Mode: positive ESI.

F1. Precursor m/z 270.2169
strong (>30%): 270.217 [C14H28N3O2+ precursor] 225.160 [C12H21N2O2+]
medium (5-30%): 207.150 [C12H19N2O+] 168.102 [C9H14NO2+] 140.107 [C8H14NO+] 126.091 [C7H12NO+] 98.060 [C5H8NO+]
Annotation: Ion C14H28N3O2+, likely [M+H]+ of C14H27N3O2; structure open. Eluted at 15.0 min.

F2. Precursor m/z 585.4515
strong (>30%): 585.451 [C37H61O5+ precursor] 159.117 [C12H15+] 147.116 [C11H15+] 145.101 [C11H13+] 135.117 [C10H15+] 133.101 [C10H13+] 131.086 [C10H11+] 121.101 [C9H13+] 119.086 [C9H11+] 109.101 [C8H13+] 107.086 [C8H11+] 105.070 [C8H9+] 95.085 [C7H11+] 93.070 [C7H9+] 81.070 [C6H9+] 79.054 [C6H7+]
medium (5-30%): 567.439 [C37H59O4+] 213.164 [C16H21+] 187.148 [C14H19+] 185.132 [C14H17+] 175.148 [C13H19+] 173.132 [C13H17+] 171.117 [C13H15+] 161.133 [C12H17+] 157.101 [C12H13+] 149.133 [C11H17+] 123.117 [C9H15+] 91.054 [C7H7+]
Annotation: Ion formula C37H61O5+; adduct and structure open. Eluted at 15.1 min.

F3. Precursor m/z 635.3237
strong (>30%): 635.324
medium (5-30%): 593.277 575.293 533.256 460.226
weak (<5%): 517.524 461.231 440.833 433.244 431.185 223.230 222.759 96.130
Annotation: No annotation. Eluted at 15.5 min.

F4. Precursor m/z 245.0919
strong (>30%): 227.082 [C13H11N2O2+] 185.071 [C11H9N2O+] 159.092 [C10H11N2+] 132.081 [C9H10N+]
medium (5-30%): 245.092 [C13H13N2O3+ precursor] 201.102 [C12H13N2O+] 200.071 [C12H10NO2+] 184.076 [C12H10NO+] 160.076 [C10H10NO+] 158.084 157.076 [C10H9N2+] 156.081 [C11H10N+] 130.065 [C9H8N+]
weak (<5%): 142.065 [C10H8N+]
Annotation: Ion formula C13H13N2O3+; adduct and structure open. Eluted at 15.6 min.

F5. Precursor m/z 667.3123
strong (>30%): 667.312 [C38H43N4O7+ precursor] 635.287 [C37H39N4O6+] 593.278 549.288 503.244 465.231 [C31H31NO3+•]
medium (5-30%): 608.299 579.267 470.210
weak (<5%): 536.369 421.238 121.020
Annotation: Ion C38H43N4O7+, likely [M+H]+ of C38H42N4O7; structure open. Likely class: Tetrapyrroles and derivatives. Eluted at 15.4 min.
Chance of each structure for C38H42N4O7 [M+H]+: COC(=O)CCC1=C(C)c2cc3[nH]c(cc4nc(cc5[nH]c(cc1n2)c(C)c5CCC(=O)OC)C(CCC(=O)OC)=C4C)c(C)c3C(C)=O, p=27%; C=Cc1c2[nH]c(c1C)C=C1N=C(C(=C(O)C(=O)OC)C3=NC(=CC4=NC(=C2)C(C)=C4CC)C(C)=C3C(=O)OC)C(CCC(=O)OCC)C1C, p=13%; CCC1=C(C)C2=NC1=CC1=C(C)C3=C(O)C(C)(C(=O)OC)C(=C4NC(=CC5=NC(=C2)C(CC(=O)OC)=C5C)C(C)C4CCC(=O)OC)C3=N1, p=7%; C=Cc1c(C)c2cc3nc(c4c5nc(cc6[nH]c(cc1[nH]2)c(C)c6CC)C(C)=C5C(=O)OC4(O)C(=O)OCC)C(CCC(=O)OCC)C3C, p=4%; COC(=O)CCC1=C(C)C2=NC1=Cc1[nH]c(c(=C(C)O)c1C)=CC1=NC(=CC3=NC(=C2)C(C)=C3CCC(=O)OC)C(CCC(=O)OC)=C1C, p=4%; other, p=45%

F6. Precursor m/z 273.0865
strong (>30%): 245.092 [C13H13N2O3+] 227.082 [C13H11N2O2+] 185.071 [C11H9N2O+] 170.060 [C11H8NO+] 159.092 [C10H11N2+]
medium (5-30%): 273.086 [C14H13N2O4+ precursor] 255.076 [C14H11N2O3+] 231.076 [C12H11N2O3+] 201.102 [C12H13N2O+] 200.070 [C12H10NO2+] 187.087 [C11H11N2O+] 184.076 [C12H10NO+] 183.091 [C12H11N2+] 181.076 [C12H9N2+] 169.076 [C11H9N2+] 160.076 [C10H10NO+] 142.065 [C10H8N+] 132.081 [C9H10N+] 130.065 [C9H8N+]
weak (<5%): 188.070 [C11H10NO2+]
Annotation: Ion formula C14H13N2O4+; adduct and structure open. Likely class: Carboxylic acids and derivatives. Eluted at 15.6 min.

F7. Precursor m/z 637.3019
strong (>30%): 619.292 [C37H39N4O5+] 559.271 [C35H35N4O3+]
medium (5-30%): 637.304 [C37H41N4O6+ precursor] 587.264 [C36H35N4O4+] 531.236 503.245 485.238 [C25H33N4O6+] 473.235 [C31H29N4O+] 459.212
weak (<5%): 591.259 [C35H35N4O5+] 458.246 444.231 429.207 407.222
Annotation: Ion C37H41N4O6+, likely [M+H]+ of C37H40N4O6; structure open. Likely class: Tetrapyrroles and derivatives. Eluted at 15.0 min.

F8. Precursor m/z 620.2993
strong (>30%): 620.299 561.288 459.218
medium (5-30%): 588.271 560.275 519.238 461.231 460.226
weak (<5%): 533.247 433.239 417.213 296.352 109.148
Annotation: Not annotated. Eluted at 15.3 min.

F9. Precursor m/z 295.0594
strong (>30%): 295.060 [C17H11O5+ precursor] 249.055 [C16H9O3+] 221.060 [C15H9O2+]
medium (5-30%): 285.075 277.049 [C17H9O4+] 267.065 [C16H11O4+]
Annotation: Ion formula C17H11O5+; adduct and structure open. Eluted at 15.5 min.

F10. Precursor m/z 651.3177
strong (>30%): 651.316 [C38H43N4O6+ precursor] 619.292 [C37H39N4O5+] 559.270 [C35H35N4O3+]
medium (5-30%): 605.272 587.266 [C36H35N4O4+] 573.248 [C35H33N4O4+] 549.287 [C34H37N4O3+] 545.254 [C34H33N4O3+] 503.243 485.235 [C32H29N4O+] 473.234 459.218 458.247 [C33H32NO+] 457.236 [C30H33O4+] 444.231 429.209
weak (<5%): 472.226 [C33H30NO2+]
Annotation: Ion C38H43N4O6+, likely [M+H]+ of C38H42N4O6; structure open. Likely class: Tetrapyrroles and derivatives. Eluted at 15.3 min.

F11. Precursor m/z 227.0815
strong (>30%): 227.082 [C13H11N2O2+ precursor] 185.071 [C11H9N2O+] 184.076 [C12H10NO+] 159.092 132.081
medium (5-30%): 209.071 [C13H9N2O+] 200.070 [C12H10NO2+] 199.087 [C12H11N2O+] 182.060 [C12H8NO+] 181.076 [C12H9N2+] 170.060 [C11H8NO+] 163.039 160.076 [C10H10NO+] 158.084 157.076 [C10H9N2+] 156.081 [C11H10N+] 154.065 [C11H8N+] 142.065 [C10H8N+] 130.065 [C9H8N+] 129.069 [C10H9+] 123.080
weak (<5%): 183.092 [C12H11N2+] 171.092 [C11H11N2+] 158.060 [C10H8NO+] 135.044 [C8H7O2+] 117.057
Annotation: Level 4: C13H11N2O2+. Possibly an in-source product of F6. Eluted at 15.6 min.

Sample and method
Species: Solanum lycopersicum
MS platform: Q Exactive
Study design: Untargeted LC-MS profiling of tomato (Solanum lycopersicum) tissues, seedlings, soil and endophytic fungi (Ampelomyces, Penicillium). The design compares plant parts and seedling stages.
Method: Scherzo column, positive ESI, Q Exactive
Material: Seedling
Time: 2 days post planting
Extract: methanol-water (1:1)
Study: Tomato Endophyte Positive Mode
MassIVE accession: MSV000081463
